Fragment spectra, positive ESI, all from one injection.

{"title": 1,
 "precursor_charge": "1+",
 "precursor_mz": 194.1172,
 "peaks": [[57.070, 3, "C4H9+"], [58.066, 16, "C3H8N+"], [59.050, 3, "C3H7O+"], [67.055, 2, "C5H7+"], [79.054, 11, "C6H7+"], [81.070, 3, "C6H9+"], [83.049, 3, "C5H7O+"], [89.060, 8], [91.054, 3, "C7H7+"], [93.070, 12, "C7H9+"], [95.085, 3, "C7H11+ loss of C4H5NO2"], [107.049, 5, "C7H7O+ loss of C4H9NO"], [107.085, 5, "C8H11+ loss of C3H5NO2"], [111.968, 2], [125.060, 5, "C7H9O2+ loss of C4H7N"], [133.065, 3, "C9H9O+ loss of C2H7NO"], [133.101, 4, "C10H13+ loss of CH3NO2"], [135.044, 52, "C8H7O2+ loss of C3H9N"], [135.117, 21, "C10H15+ loss of CHNO2"], [136.047, 3], [138.066, 11], [139.075, 3, "C8H11O2+ loss of C3H5N"], [145.028, 8], [149.060, 3, "C9H9O2+ loss of C2H7N"], [149.132, 3], [177.054, 16], [177.127, 2], [194.117, 100, "precursor"]]}
ID: Ion formula C11H16NO2+; adduct and structure open. RT = 198 s.
Possible structures for C11H16NO2 [M]+ (probability): (4-carboxyphenyl)methyl-trimethylazanium, C[N+](C)(C)Cc1ccc(C(=O)O)cc1: 0.15 | other: 0.85

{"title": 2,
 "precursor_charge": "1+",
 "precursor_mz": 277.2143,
 "peaks": [[55.055, 11, "C4H7+"], [67.055, 36, "C5H7+"], [69.070, 9, "C5H9+"], [79.054, 28, "C6H7+"], [81.070, 43, "C6H9+"], [83.086, 19, "C6H11+"], [91.054, 20, "C7H7+"], [93.070, 46, "C7H9+"], [95.086, 36, "C7H11+"], [97.101, 8, "C7H13+"], [105.070, 10, "C8H9+"], [107.085, 51, "C8H11+"], [109.101, 31, "C8H13+"], [119.085, 8, "C9H11+"], [121.101, 90, "C9H13+"], [122.104, 9], [133.101, 9, "C10H13+"], [135.116, 81, "C10H15+"], [147.116, 7, "C11H15+"], [149.132, 23, "C11H17+"], [159.116, 8, "C12H15+"], [163.111, 7, "C11H15O+"], [163.148, 22, "C12H19+"], [181.159, 8, "C12H21O+ loss of C6H8O"], [213.922, 22], [235.170, 9, "C15H23O2+ loss of C3H6"], [259.172, 40], [277.215, 100, "precursor"]]}
ID: Ion formula C18H29O2+; adduct and structure open. RT = 249 s

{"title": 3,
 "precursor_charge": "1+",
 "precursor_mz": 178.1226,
 "peaks": [[58.066, 21, "C3H8N+"], [59.073, 1], [88.022, 1], [91.054, 11, "C7H7+ loss of C4H9NO"], [117.033, 1], [119.049, 46, "C8H7O+ loss of C3H9N"], [120.052, 4], [128.950, 1], [145.028, 3], [147.044, 1], [178.122, 100, "precursor"]]}
ID: Ion formula C11H16NO+; adduct and structure open. RT = 229 s.
Possible structures for C11H16NO [M]+ (probability): (3-formylphenyl)methyl-trimethylazanium, C[N+](C)(C)Cc1cccc(C=O)c1: 0.34 | (2-formylphenyl)methyl-trimethylazanium, C[N+](C)(C)Cc1ccccc1C=O: 0.27 | trimethyl(phenacyl)azanium, C[N+](C)(C)CC(=O)c1ccccc1: 0.16 | (4-formylphenyl)methyl-trimethylazanium, C[N+](C)(C)Cc1ccc(C=O)cc1: 0.04 | other: 0.19

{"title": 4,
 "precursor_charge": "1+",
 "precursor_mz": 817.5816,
 "peaks": [[81.070, 7, "C6H9+"], [95.085, 5, "C7H11+"], [105.070, 4], [107.085, 4], [109.101, 5, "C8H13+"], [121.101, 4, "C9H13+"], [133.101, 5, "C10H13+"], [135.117, 6, "C10H15+"], [145.101, 5, "C11H13+"], [147.117, 8, "C11H15+"], [149.132, 4], [159.117, 20, "C12H15+"], [161.132, 11, "C12H17+"], [173.132, 8, "C13H17+"], [175.148, 4, "C13H19+"], [181.122, 4], [185.132, 3], [193.122, 4, "C12H17O2+"], [199.148, 5, "C15H19+"], [207.138, 4, "C13H19O2+"], [213.164, 6, "C16H21+"], [319.242, 6, "C24H31+"], [337.252, 14, "C24H33O+"], [343.263, 4], [355.263, 100, "C24H35O2+"], [356.266, 23], [373.273, 44, "C24H37O3+"], [374.277, 10]]}
ID: Ion formula C48H81O10+; adduct and structure open. RT = 233 s.
Possible structures for C24H40O5 [2M+H]+ (probability): Muricholic acid, CC(CCC(=O)O)C1CCC2C3C(O)C(O)C4CC(O)CCC4(C)C3CCC12C: 0.30 | other: 0.70

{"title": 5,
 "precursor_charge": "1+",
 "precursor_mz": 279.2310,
 "peaks": [[55.055, 9, "C4H7+"], [67.055, 58, "C5H7+"], [69.070, 22, "C5H9+"], [79.054, 13, "C6H7+"], [81.070, 96, "C6H9+"], [83.086, 16, "C6H11+"], [91.054, 11, "C7H7+"], [93.070, 24, "C7H9+"], [95.085, 98, "C7H11+"], [97.065, 10, "C6H9O+"], [97.101, 12, "C7H13+"], [105.070, 11, "C8H9+"], [107.086, 23, "C8H11+"], [109.101, 59, "C8H13+"], [119.086, 10, "C9H11+"], [121.101, 29, "C9H13+"], [123.117, 28, "C9H15+"], [131.085, 9, "C10H11+"], [133.101, 11, "C10H13+"], [135.117, 25, "C10H15+"], [137.132, 14, "C10H17+"], [145.101, 9, "C11H13+"], [147.117, 16, "C11H15+"], [149.132, 12, "C11H17+"], [161.132, 14, "C12H17+"], [243.211, 13, "C18H27+ loss of 2 H2O"], [261.221, 30, "C18H29O+ loss of H2O"], [279.231, 100, "precursor"]]}
ID: Ion formula C18H31O2+; adduct and structure open. Likely class: Fatty Acyls. RT = 223 s

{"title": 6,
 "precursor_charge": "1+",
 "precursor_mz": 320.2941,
 "peaks": [[58.066, 15, "C3H8N+"], [91.054, 45, "C7H7+"], [92.057, 3], [212.237, 1], [228.232, 24, "C14H30NO+ loss of C7H8"], [229.235, 4], [320.294, 100, "precursor"]]}
ID: C21H38NO+; most likely C21H38NO as [M]+. No structure assigned. Likely class: Benzene and substituted derivatives. RT = 227 s.
Possible structures for C21H38NO [M]+ (probability): benzyl-(12-hydroxydodecyl)-dimethylazanium, C[N+](C)(CCCCCCCCCCCCO)Cc1ccccc1: 0.48 | benzyl-(2-hydroxydodecyl)-dimethylazanium, CCCCCCCCCCC(O)C[N+](C)(C)Cc1ccccc1: 0.12 | benzyl-(11-hydroxydodecyl)-dimethylazanium, CC(O)CCCCCCCCCC[N+](C)(C)Cc1ccccc1: 0.10 | other: 0.30

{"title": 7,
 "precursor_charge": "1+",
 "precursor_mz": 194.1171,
 "peaks": [[58.066, 13, "C3H8N+"], [59.050, 2, "C3H7O+"], [81.070, 2, "C6H9+"], [89.060, 7], [91.054, 2], [93.070, 3, "C7H9+"], [95.085, 2], [105.070, 2, "C8H9+ loss of C3H7NO2"], [107.049, 3, "C7H7O+ loss of C4H9NO"], [107.960, 2], [111.969, 2], [117.033, 1], [119.086, 1], [121.101, 2, "C9H13+ loss of C2H3NO2"], [133.065, 1], [133.101, 2, "C10H13+ loss of CH3NO2"], [135.044, 46, "C8H7O2+ loss of C3H9N"], [135.117, 3, "C10H15+ loss of CHNO2"], [136.047, 4], [138.066, 12], [145.028, 9], [147.117, 1], [149.060, 2, "C9H9O2+ loss of C2H7N"], [152.059, 1], [170.973, 2], [175.112, 2], [177.055, 16], [194.117, 100, "precursor"]]}
ID: Ion formula C11H16NO2+; adduct and structure open. RT = 209 s.
Possible structures for C11H16NO2 [M]+ (probability): (4-carboxyphenyl)methyl-trimethylazanium, C[N+](C)(C)Cc1ccc(C(=O)O)cc1: 0.15 | other: 0.85

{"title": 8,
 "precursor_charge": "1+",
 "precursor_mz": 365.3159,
 "peaks": [[55.055, 4, "C4H7+"], [57.070, 2], [67.055, 9, "C5H7+"], [69.070, 4, "C5H9+"], [70.065, 24, "C4H8N+"], [72.081, 78, "C4H10N+"], [73.065, 4, "C4H9O+"], [73.084, 5], [79.055, 2], [81.070, 13, "C6H9+"], [91.054, 4, "C7H7+"], [93.070, 5, "C7H9+"], [95.086, 11, "C7H11+"], [97.101, 2], [98.060, 4, "C5H8NO+"], [107.085, 5, "C8H11+"], [109.101, 8, "C8H13+"], [119.086, 4, "C9H11+"], [121.101, 7, "C9H13+"], [135.117, 5, "C10H15+"], [147.117, 4, "C11H15+"], [161.133, 2], [231.212, 3], [259.205, 2], [330.278, 7, "C22H36NO+ loss of H2O + NH3"], [348.290, 66, "C22H38NO2+ loss of NH3"], [349.293, 18], [365.316, 100, "precursor"]]}
ID: Ion formula C22H41N2O2+; adduct and structure open. RT = 238 s

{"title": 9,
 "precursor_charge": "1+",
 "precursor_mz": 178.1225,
 "peaks": [[58.066, 19, "C3H8N+"], [59.073, 2], [88.022, 1], [91.054, 11, "C7H7+ loss of C4H9NO"], [92.058, 1], [119.049, 46, "C8H7O+ loss of C3H9N"], [120.052, 4], [128.951, 1], [145.028, 2], [147.044, 2], [178.123, 100, "precursor"]]}
ID: Ion formula C11H16NO+; adduct and structure open. RT = 218 s.
Possible structures for C11H16NO [M]+ (probability): (3-formylphenyl)methyl-trimethylazanium, C[N+](C)(C)Cc1cccc(C=O)c1: 0.34 | (2-formylphenyl)methyl-trimethylazanium, C[N+](C)(C)Cc1ccccc1C=O: 0.27 | trimethyl(phenacyl)azanium, C[N+](C)(C)CC(=O)c1ccccc1: 0.16 | (4-formylphenyl)methyl-trimethylazanium, C[N+](C)(C)Cc1ccc(C=O)cc1: 0.04 | other: 0.19

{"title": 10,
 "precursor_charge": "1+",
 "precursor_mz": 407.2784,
 "peaks": [[81.070, 7, "C6H9+"], [95.086, 7, "C7H11+"], [107.085, 7, "C8H11+"], [109.101, 8, "C8H13+"], [145.101, 13, "C11H13+"], [147.117, 13, "C11H15+"], [159.117, 10, "C12H15+"], [197.132, 11, "C15H17+"], [199.148, 11, "C15H19+"], [211.148, 7, "C16H19+"], [213.163, 21, "C16H21+"], [227.143, 9], [231.174, 9, "C16H23O+"], [243.138, 42], [244.141, 8], [245.154, 10, "C16H21O2+"], [271.170, 10], [307.241, 36, "C23H31+"], [308.245, 10], [325.252, 8, "C23H33O+ loss of CH6O4"], [335.237, 25, "C24H31O+ loss of H8O4"], [336.240, 9], [353.247, 100, "C24H33O2+ loss of 3 H2O"], [354.251, 25], [355.264, 16], [371.258, 32, "C24H35O3+ loss of 2 H2O"], [372.262, 10], [389.269, 14, "C24H37O4+ loss of H2O"]]}
ID: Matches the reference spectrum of 3-alpha-7-beta-12-keto. Formula C24H38O5, ion [M+H]+, structure CC(CCC(=O)O)C1CCC2C3C(O)CC4CC(O)CCC4(C)C3CC(=O)C12C. RT = 240 s

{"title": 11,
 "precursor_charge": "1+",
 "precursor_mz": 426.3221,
 "peaks": [[81.070, 7, "C6H9+"], [93.070, 5, "C7H9+"], [95.086, 8, "C7H11+"], [105.070, 4, "C8H9+"], [107.085, 6, "C8H11+"], [109.101, 6, "C8H13+"], [119.085, 5, "C9H11+"], [121.101, 8, "C9H13+"], [133.101, 5, "C10H13+"], [135.117, 8, "C10H15+"], [145.101, 8, "C11H13+"], [147.117, 12, "C11H15+"], [149.133, 5, "C11H17+"], [159.117, 21, "C12H15+"], [161.133, 13, "C12H17+"], [173.132, 8, "C13H17+"], [175.148, 5, "C13H19+"], [185.132, 4, "C14H17+"], [199.148, 7, "C15H19+"], [207.138, 4, "C13H19O2+"], [213.164, 7, "C16H21+"], [319.242, 8], [337.252, 26, "C24H33O+ loss of H11NO4"], [338.256, 9], [355.263, 100, "C24H35O2+ loss of H9NO3"], [356.266, 29], [373.274, 36, "C24H37O3+ loss of 2 H2O + NH3"], [374.277, 10]]}
ID: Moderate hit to cholic acid, CC(CCC(=O)O)C1CCC2C3C(O)CC4CC(O)CCC4(C)C3CC(O)C12C; C24H40O5 as [M+NH4]+. The formula is firmer than the structure. RT = 233 s

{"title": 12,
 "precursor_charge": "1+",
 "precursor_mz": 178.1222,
 "peaks": [[58.066, 18, "C3H8N+"], [59.073, 2], [88.022, 1], [91.054, 11, "C7H7+ loss of C4H9NO"], [119.049, 48, "C8H7O+ loss of C3H9N"], [120.052, 5], [145.028, 1], [178.123, 100, "precursor"]]}
ID: Ion formula C11H16NO+; adduct and structure open. Likely class: Benzene and substituted derivatives. RT = 239 s.
Possible structures for C11H16NO [M]+ (probability): (3-formylphenyl)methyl-trimethylazanium, C[N+](C)(C)Cc1cccc(C=O)c1: 0.34 | (2-formylphenyl)methyl-trimethylazanium, C[N+](C)(C)Cc1ccccc1C=O: 0.27 | trimethyl(phenacyl)azanium, C[N+](C)(C)CC(=O)c1ccccc1: 0.16 | (4-formylphenyl)methyl-trimethylazanium, C[N+](C)(C)Cc1ccc(C=O)cc1: 0.04 | other: 0.19

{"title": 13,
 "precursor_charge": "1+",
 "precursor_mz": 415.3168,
 "peaks": [[69.070, 15, "C5H9+"], [70.065, 100, "C4H8N+"], [71.086, 18, "C5H11+"], [72.081, 80, "C4H10N+"], [79.054, 17, "C6H7+"], [81.070, 33, "C6H9+"], [83.086, 15, "C6H11+"], [84.081, 19, "C5H10N+"], [86.060, 16, "C4H8NO+"], [86.096, 64, "C5H12N+"], [93.070, 16, "C7H9+"], [95.086, 39, "C7H11+"], [102.091, 41, "C5H12NO+"], [104.071, 73, "C4H10NO2+"], [107.049, 14, "C7H7O+"], [107.085, 33, "C8H11+"], [109.065, 14, "C7H9O+"], [109.101, 14, "C8H13+"], [116.071, 15, "C5H10NO2+"], [133.101, 31, "C10H13+"], [145.101, 13, "C11H13+"], [147.117, 15, "C11H15+"], [361.284, 15, "C22H37N2O2+ loss of 3 H2O"], [379.297, 81, "C22H39N2O3+ loss of 2 H2O"], [380.300, 16], [397.306, 73, "C22H41N2O4+ loss of H2O"], [398.311, 17], [415.320, 41, "precursor"]]}
ID: Tentative composition C22H43N2O5+. This ion alone may not settle the call. RT = 207 s

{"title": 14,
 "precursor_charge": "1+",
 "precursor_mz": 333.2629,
 "peaks": [[55.055, 9, "C4H7+"], [67.055, 46, "C5H7+"], [69.070, 22, "C5H9+"], [79.054, 10, "C6H7+"], [81.070, 81, "C6H9+"], [83.086, 16, "C6H11+"], [85.065, 9, "C5H9O+"], [93.070, 18, "C7H9+"], [95.085, 92, "C7H11+"], [97.101, 13, "C7H13+"], [107.085, 19, "C8H11+"], [109.101, 57, "C8H13+"], [119.085, 10, "C9H11+"], [121.101, 28, "C9H13+"], [123.117, 32, "C9H15+"], [133.101, 13, "C10H13+"], [135.117, 22, "C10H15+"], [137.132, 16, "C10H17+"], [147.117, 16, "C11H15+"], [149.132, 10, "C11H17+"], [161.132, 16, "C12H17+"], [173.132, 9, "C13H17+"], [243.210, 15, "C18H27+ loss of H10O5"], [261.221, 36, "C18H29O+ loss of H8O4"], [262.224, 9], [279.231, 100, "C18H31O2+ loss of 3 H2O"], [280.235, 24], [297.241, 10, "C18H33O3+ loss of 2 H2O"]]}
ID: C18H37O5+; most likely C18H36O5 as [M+H]+. No structure assigned. RT = 224 s.
Possible structures for C18H36O5 [M+H]+ (probability): CCCCCC(O)C(O)CC(O)CCCCCCCCC(=O)O (in silico): 0.05 | 9,10,13-trihydroxystearic acid, CCCCCC(O)CCC(O)C(O)CCCCCCCC(=O)O: 0.04 | 9,12,13-trihydroxyoctadecanoic acid, CCCCCC(O)C(O)CCC(O)CCCCCCCC(=O)O (in silico): 0.03 | other: 0.88

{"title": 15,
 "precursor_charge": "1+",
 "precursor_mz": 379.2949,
 "peaks": [[67.055, 14, "C5H7+"], [69.070, 6, "C5H9+"], [70.065, 5, "C4H8N+"], [72.081, 64, "C4H10N+"], [81.070, 14, "C6H9+"], [95.086, 6, "C7H11+"], [109.101, 7, "C8H13+"], [123.117, 6, "C9H15+"], [135.080, 4], [147.080, 10, "C10H11O+"], [151.075, 8, "C9H11O2+"], [161.096, 4, "C11H13O+"], [163.075, 10, "C10H11O2+"], [171.117, 4], [175.075, 10, "C11H11O2+"], [175.112, 5, "C12H15O+"], [185.096, 4], [203.106, 5, "C13H15O2+"], [227.179, 7], [245.190, 14, "C17H25O+"], [255.174, 7], [273.184, 12], [290.211, 10, "C18H28NO2+ loss of C4H11NO"], [344.258, 41, "C22H34NO2+ loss of H2O + NH3"], [345.262, 11], [361.285, 100, "C22H37N2O2+ loss of H2O"], [362.289, 27], [379.294, 48, "precursor"]]}
ID: Ion formula C22H39N2O3+; adduct and structure open. RT = 239 s

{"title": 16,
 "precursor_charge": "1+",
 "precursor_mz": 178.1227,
 "peaks": [[58.066, 21, "C3H8N+"], [59.073, 2], [88.022, 1], [91.054, 12, "C7H7+ loss of C4H9NO"], [119.049, 46, "C8H7O+ loss of C3H9N"], [120.052, 4], [128.950, 2], [145.029, 1], [146.961, 1], [147.044, 1], [155.975, 1], [178.123, 100, "precursor"]]}
ID: Ion formula C11H16NO+; adduct and structure open. Likely class: Benzene and substituted derivatives. RT = 194 s.
Possible structures for C11H16NO [M]+ (probability): (3-formylphenyl)methyl-trimethylazanium, C[N+](C)(C)Cc1cccc(C=O)c1: 0.34 | (2-formylphenyl)methyl-trimethylazanium, C[N+](C)(C)Cc1ccccc1C=O: 0.27 | trimethyl(phenacyl)azanium, C[N+](C)(C)CC(=O)c1ccccc1: 0.16 | (4-formylphenyl)methyl-trimethylazanium, C[N+](C)(C)Cc1ccc(C=O)cc1: 0.04 | other: 0.19

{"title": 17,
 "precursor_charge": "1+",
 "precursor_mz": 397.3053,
 "peaks": [[67.054, 5, "C5H7+"], [69.070, 2, "C5H9+"], [70.065, 8, "C4H8N+"], [72.081, 2, "C4H10N+"], [74.060, 33, "C3H8NO+"], [81.070, 10, "C6H9+"], [86.060, 31, "C4H8NO+"], [93.070, 2, "C7H9+"], [95.085, 10, "C7H11+"], [109.101, 7, "C8H13+"], [119.085, 5, "C9H11+"], [121.101, 5, "C9H13+"], [123.116, 5, "C9H15+"], [133.101, 4, "C10H13+"], [135.117, 2, "C10H15+"], [145.101, 2, "C11H13+"], [147.117, 2, "C11H15+"], [149.133, 4, "C11H17+"], [157.101, 2, "C12H13+"], [161.133, 2, "C12H17+"], [231.210, 5, "C17H27+"], [253.194, 2, "C19H25+"], [259.205, 6], [344.259, 5, "C22H34NO2+ loss of 2 H2O + NH3"], [361.285, 4, "C22H37N2O2+ loss of 2 H2O"], [379.296, 16, "C22H39N2O3+ loss of H2O"], [380.296, 4], [397.303, 100, "precursor"]]}
ID: C22H41N2O4+; most likely C22H40N2O4 as [M+H]+. No structure assigned. RT = 238 s

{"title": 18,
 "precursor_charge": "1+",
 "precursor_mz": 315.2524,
 "peaks": [[67.055, 29, "C5H7+"], [69.070, 17, "C5H9+"], [81.070, 59, "C6H9+"], [83.086, 12, "C6H11+"], [93.070, 13, "C7H9+"], [95.085, 62, "C7H11+"], [97.101, 10, "C7H13+"], [105.070, 6, "C8H9+"], [107.085, 15, "C8H11+"], [109.101, 43, "C8H13+"], [119.085, 7, "C9H11+"], [121.101, 21, "C9H13+"], [123.117, 23, "C9H15+"], [133.101, 10, "C10H13+"], [135.117, 19, "C10H15+"], [137.132, 11, "C10H17+"], [145.101, 6, "C11H13+"], [147.117, 12, "C11H15+"], [149.060, 23], [149.132, 8, "C11H17+"], [161.133, 13, "C12H17+"], [173.132, 7, "C13H17+"], [243.211, 13, "C18H27+ loss of H8O4"], [261.221, 31, "C18H29O+ loss of 3 H2O"], [262.224, 7], [279.231, 100, "C18H31O2+ loss of 2 H2O"], [280.235, 22], [297.241, 15, "C18H33O3+ loss of H2O"]]}
ID: C18H35O4+; most likely C18H34O4 as [M+H]+. No structure assigned. RT = 224 s.
Possible structures for C18H34O4 [M+H]+ (probability): 18-hydroxy-(9,10)-epoxy-octadecanoate, O=C(O)CCCCCCCC1OC1CCCCCCCCO: 0.10 | other: 0.90

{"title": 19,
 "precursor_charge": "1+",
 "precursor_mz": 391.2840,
 "peaks": [[81.070, 14, "C6H9+"], [93.070, 7, "C7H9+"], [95.085, 11, "C7H11+"], [105.070, 11, "C8H9+"], [107.085, 10, "C8H11+"], [109.101, 11, "C8H13+"], [119.085, 9, "C9H11+"], [121.101, 10, "C9H13+"], [131.085, 7, "C10H11+"], [133.101, 12, "C10H13+"], [135.117, 13, "C10H15+"], [145.101, 13, "C11H13+"], [147.117, 17, "C11H15+"], [149.132, 8, "C11H17+"], [159.117, 35, "C12H15+"], [161.132, 19, "C12H17+"], [173.132, 13, "C13H17+"], [175.148, 7, "C13H19+"], [185.132, 7, "C14H17+"], [199.148, 11, "C15H19+"], [207.138, 7, "C13H19O2+"], [213.164, 11, "C16H21+"], [319.241, 8, "C24H31+ loss of H8O4"], [337.252, 20, "C24H33O+ loss of 3 H2O"], [355.263, 100, "C24H35O2+ loss of 2 H2O"], [356.266, 29], [373.273, 20, "C24H37O3+ loss of H2O"], [374.277, 6]]}
ID: C24H39O4+; most likely C24H38O4 as [M+H]+. No structure assigned. Likely class: Steroids and steroid derivatives. RT = 233 s.
Possible structures for C24H38O4 [M+H]+ (probability): 3beta,6beta-Dihydroxychol-4-en-24-oic Acid, CC(CCC(=O)O)C1CCC2C3CC(O)C4=CC(O)CCC4(C)C3CCC12C: 0.06 | 3beta,7beta-Dihydroxychol-5-en-24-oic Acid, CC(CCC(=O)O)C1CCC2C3C(O)C=C4CC(O)CCC4(C)C3CCC12C: 0.06 | other: 0.88

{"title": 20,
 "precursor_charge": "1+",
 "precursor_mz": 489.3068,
 "peaks": [[69.070, 3], [70.065, 5, "C4H8N+"], [86.096, 100, "C5H12N+"], [87.100, 4], [116.071, 41, "C5H10NO2+"], [117.074, 3], [120.081, 47], [121.084, 4], [229.155, 29, "C11H21N2O3+"], [230.158, 3], [233.165, 70, "C14H21N2O+"], [234.168, 10], [261.159, 65, "C15H21N2O2+"], [262.163, 11], [329.223, 2], [374.244, 8, "C21H32N3O3+"]]}
ID: C26H41N4O5+; most likely C26H40N4O5 as [M+H]+. No structure assigned. Likely class: Polypeptides. RT = 196 s.
Possible structures for C26H40N4O5 [M+H]+ (probability): CCC(C)C(N)C(=O)NC(Cc1ccccc1)C(=O)NC(C(=O)N1CCCC1C(=O)O)C(C)CC (in silico): 0.09 | CCC(C)C(N)C(=O)NC(Cc1ccccc1)C(=O)NC(CC(C)C)C(=O)N1CCCC1C(=O)O (in silico): 0.03 | CCC(C)C(NC(=O)C(Cc1ccccc1)NC(=O)C(N)CC(C)C)C(=O)N1CCCC1C(=O)O (in silico): 0.03 | other: 0.85

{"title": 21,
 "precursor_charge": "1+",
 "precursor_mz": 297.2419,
 "peaks": [[57.070, 19, "C4H9+"], [67.055, 72, "C5H7+"], [69.070, 21, "C5H9+"], [71.086, 20, "C5H11+"], [79.054, 13, "C6H7+"], [81.070, 100, "C6H9+"], [83.086, 22, "C6H11+"], [85.101, 59, "C6H13+"], [93.070, 25, "C7H9+"], [95.086, 95, "C7H11+"], [97.101, 16, "C7H13+"], [99.080, 17, "C6H11O+"], [107.086, 21, "C8H11+"], [109.101, 37, "C8H13+"], [113.096, 77, "C7H13O+"], [121.101, 28, "C9H13+"], [123.117, 35, "C9H15+"], [133.101, 39, "C10H13+"], [135.117, 19, "C10H15+"], [137.132, 18, "C10H17+"], [147.117, 23, "C11H15+"], [149.132, 37, "C11H17+"], [232.928, 26], [243.211, 19, "C18H27+ loss of 3 H2O"], [250.939, 16], [261.221, 24, "C18H29O+ loss of 2 H2O"], [279.231, 96, "C18H31O2+ loss of H2O"], [280.235, 16]]}
ID: Ion formula C18H33O3+; adduct and structure open. RT = 237 s

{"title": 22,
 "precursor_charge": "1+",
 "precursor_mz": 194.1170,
 "peaks": [[58.066, 15, "C3H8N+"], [59.050, 3, "C3H7O+"], [67.055, 2, "C5H7+"], [81.070, 3, "C6H9+"], [89.060, 8], [93.070, 3, "C7H9+"], [95.086, 2, "C7H11+ loss of C4H5NO2"], [105.070, 3, "C8H9+ loss of C3H7NO2"], [107.049, 3, "C7H7O+ loss of C4H9NO"], [111.968, 1], [133.065, 2, "C9H9O+ loss of C2H7NO"], [133.086, 2], [135.044, 49, "C8H7O2+ loss of C3H9N"], [135.117, 5, "C10H15+ loss of CHNO2"], [136.048, 4], [138.066, 12], [141.970, 1], [145.028, 8], [147.116, 1], [149.059, 1], [161.060, 2], [163.039, 1], [170.973, 2], [177.055, 13], [194.117, 100, "precursor"]]}
ID: Ion formula C11H16NO2+; adduct and structure open. RT = 221 s.
Possible structures for C11H16NO2 [M]+ (probability): (4-carboxyphenyl)methyl-trimethylazanium, C[N+](C)(C)Cc1ccc(C(=O)O)cc1: 0.15 | other: 0.85

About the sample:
Source: Mus musculus
Instrument: Q Exactive
Study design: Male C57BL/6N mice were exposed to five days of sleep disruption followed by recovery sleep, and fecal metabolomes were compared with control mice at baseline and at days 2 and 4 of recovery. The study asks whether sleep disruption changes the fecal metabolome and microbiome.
Run details: strain: C57BL/6N; method: C18 UHPLC, Q Exactive, positive mode; material: feces
Dataset: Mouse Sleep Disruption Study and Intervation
